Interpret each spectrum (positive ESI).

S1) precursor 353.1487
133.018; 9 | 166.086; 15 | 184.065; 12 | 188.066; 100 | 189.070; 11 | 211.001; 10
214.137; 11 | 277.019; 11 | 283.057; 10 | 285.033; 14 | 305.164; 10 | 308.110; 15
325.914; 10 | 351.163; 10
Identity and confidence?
Composition C18H22N2NaO4+; not identified further. Another ion of the same compound would help confirm this. Observed at 0.7 min.
Fragment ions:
- 166.086: C9H12NO2+
- 188.066: C9H11NNaO2+

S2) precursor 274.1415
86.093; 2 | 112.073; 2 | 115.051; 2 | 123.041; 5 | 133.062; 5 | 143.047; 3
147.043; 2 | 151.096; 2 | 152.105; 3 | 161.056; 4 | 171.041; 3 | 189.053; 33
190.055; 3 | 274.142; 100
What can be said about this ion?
Composition C16H20NO3+; not identified further. Observed at 3.8 min.
Fragment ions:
- 112.073: C6H10NO+
- 143.047: C10H7O+
- 147.043: C9H7O2+
- 152.105: C9H14NO+
- 171.041: C11H7O2+
- 189.053: C11H9O3+
- 274.142: precursor

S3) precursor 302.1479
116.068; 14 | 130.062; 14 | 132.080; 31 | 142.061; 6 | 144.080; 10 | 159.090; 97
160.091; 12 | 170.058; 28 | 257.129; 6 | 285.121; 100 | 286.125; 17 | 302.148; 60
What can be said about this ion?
Level 3: C16H19N3O3 | [M+H]+ | trp-pro or isomer | NC(Cc1c[nH]c2ccccc12)C(=O)N1CCCC1C(=O)O. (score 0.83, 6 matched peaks). Observed at 2.6 min.
Fragment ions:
- 132.080: C9H10N+
- 144.080: C10H10N+
- 159.090: C10H11N2+
- 170.058: C11H8NO+
- 257.129: C15H17N2O2+
- 285.121: C16H17N2O3+
- 302.148: precursor

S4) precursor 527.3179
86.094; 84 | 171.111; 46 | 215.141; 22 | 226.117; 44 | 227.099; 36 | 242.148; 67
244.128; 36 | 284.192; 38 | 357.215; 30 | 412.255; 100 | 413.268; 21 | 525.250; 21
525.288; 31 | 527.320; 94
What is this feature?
Ion C24H43N6O7+, likely [M+H]+ of C24H42N6O7; structure open. Observed at 2.7 min.
Fragment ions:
- 86.094: C5H12N+
- 171.111: C8H15N2O2+
- 215.141: C15H19O+
- 226.117: C10H16N3O3+
- 242.148: C11H20N3O3+
- 244.128: C10H18N3O4+
- 357.215: C21H29N2O3+
- 527.320: precursor

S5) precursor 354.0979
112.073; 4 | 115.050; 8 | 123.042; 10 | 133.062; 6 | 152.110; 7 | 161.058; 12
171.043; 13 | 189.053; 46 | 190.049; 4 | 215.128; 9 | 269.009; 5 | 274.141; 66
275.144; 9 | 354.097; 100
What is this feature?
Ion C16H20NO6S+, likely [M+H]+ of C16H19NO6S; structure open. Observed at 3.5 min.
Fragment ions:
- 112.073: C6H10NO+
- 123.042: C7H7O2+
- 133.062: C9H9O+
- 161.058: C10H9O2+
- 171.043: C11H7O2+
- 189.053: C11H9O3+
- 190.049: C10H8NO3+
- 269.009: C11H9O6S+
- 274.141: C16H20NO3+
- 354.097: precursor
Candidates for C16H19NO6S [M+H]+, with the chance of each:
- O=C(C=CC=Cc1ccc(O)c(OS(=O)(=O)O)c1)N1CCCCC1 (in silico) 0.08
- O=C(C=CC=Cc1ccc(OS(=O)(=O)O)c(O)c1)N1CCCCC1 (in silico) 0.07
- other 0.85

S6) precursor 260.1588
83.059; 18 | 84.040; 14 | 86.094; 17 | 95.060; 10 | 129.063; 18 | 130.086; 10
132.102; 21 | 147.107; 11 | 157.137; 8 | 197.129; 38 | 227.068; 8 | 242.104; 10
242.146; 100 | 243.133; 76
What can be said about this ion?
Ion C11H22N3O4+, likely [M+H]+ of C11H21N3O4; structure open. Observed at 0.8 min.
Fragment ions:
- 83.059: C4H7N2+
- 95.060: C5H7N2+
- 130.086: C6H12NO2+
- 132.102: C6H14NO2+
- 197.129: C10H17N2O2+
- 242.146: C11H20N3O3+
- 243.133: C11H19N2O4+

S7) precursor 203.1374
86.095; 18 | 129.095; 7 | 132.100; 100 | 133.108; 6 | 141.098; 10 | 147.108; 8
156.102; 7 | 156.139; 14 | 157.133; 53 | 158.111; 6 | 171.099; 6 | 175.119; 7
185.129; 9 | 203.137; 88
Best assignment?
Ion C9H19N2O3+, likely [M+H]+ of C9H18N2O3; structure open. Likely class: Carboxylic acids and derivatives. Observed at 0.8 min.
Fragment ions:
- 86.095: C5H12N+
- 132.100: C6H14NO2+
- 156.102: C8H14NO2+
- 157.133: C8H17N2O+
- 185.129: C9H17N2O2+
- 203.137: precursor
Candidates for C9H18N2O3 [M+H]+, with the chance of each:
- Ala-Leu, CC(C)CC(NC(=O)C(C)N)C(=O)O 0.40
- Ala-Ile, CCC(C)C(NC(=O)C(C)N)C(=O)O 0.21
- other 0.39

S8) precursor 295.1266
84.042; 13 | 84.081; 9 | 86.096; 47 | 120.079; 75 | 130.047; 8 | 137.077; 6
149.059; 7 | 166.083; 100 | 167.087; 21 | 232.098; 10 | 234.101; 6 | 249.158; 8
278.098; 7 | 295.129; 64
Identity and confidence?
Formula C14H18N2O5, ion [M+H]+. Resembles Glutamylphenylalanine (NC(CCC(=O)NC(Cc1ccccc1)C(=O)O)C(=O)O) but not peak for peak; possibly an isomer. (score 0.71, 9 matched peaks). Observed at 2.0 min.
Fragment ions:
- 120.079: C8H10N+
- 149.059: C9H9O2+
- 166.083: C9H12NO2+
- 278.098: C14H16NO5+
- 295.129: precursor

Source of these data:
Species: Homo sapiens
Instrument: maXis
Study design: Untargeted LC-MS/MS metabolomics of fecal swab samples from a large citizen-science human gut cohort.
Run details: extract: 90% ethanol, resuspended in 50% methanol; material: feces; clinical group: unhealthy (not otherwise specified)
Data set: AmericanGut3K dataset
Keywords: Fecal
